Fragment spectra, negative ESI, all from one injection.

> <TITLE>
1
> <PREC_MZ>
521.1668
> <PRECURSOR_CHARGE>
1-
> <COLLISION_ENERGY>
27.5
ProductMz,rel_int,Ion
521.1683,34,precursor
317.1032,89,C17H17O6-
287.0927,100,C16H15O5-
272.0692,49,C15H12O5-•
163.0404,14,C9H7O3-
136.0166,6,
124.0166,16,C6H4O3-•
123.0452,28,C7H7O2-
123.0089,31,
108.0217,13,C6H4O2-•
//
Likely formula C25H30O12 ([M-H]-, ion C25H29O12-).

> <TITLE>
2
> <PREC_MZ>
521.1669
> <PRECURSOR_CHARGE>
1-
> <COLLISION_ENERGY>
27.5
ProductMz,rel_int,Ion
317.1032,100,C17H17O6-
302.0796,13,C16H14O6-•
301.0719,23,C16H13O6-
287.0563,14,C15H11O6-
286.0487,18,C15H10O6-•
195.0662,24,C10H11O4-
180.0428,22,C9H8O4-•
135.0450,9,C8H7O2-
121.0294,46,C7H5O2-
109.0294,14,C6H5O2-
//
Tentative composition C25H29O12-.

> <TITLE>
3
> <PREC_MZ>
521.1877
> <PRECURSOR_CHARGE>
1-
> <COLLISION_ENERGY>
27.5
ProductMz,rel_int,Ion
477.2543,31,
317.1024,21,
125.0244,52,C6H5O3-
113.0244,24,C5H5O3-
101.0244,83,C4H5O3-
99.0451,97,C5H7O2-
73.0294,43,C3H5O2-
71.0137,41,C3H3O2-
59.0138,94,C2H3O2-
57.0345,100,C3H5O-
//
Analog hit: Benzyl gentiobioside | OCC1OC(OCC2OC(OCc3ccccc3)C(O)C(O)C2O)C(O)C(O)C1O | [M+HCOO]- | delta +44.0262 | +C2H4O. So [M+HCOO]- of C21H32O12. The link is tentative.

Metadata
Study organism: Astragalus membranaceus
Mass spectrometer: Q Exactive
Study: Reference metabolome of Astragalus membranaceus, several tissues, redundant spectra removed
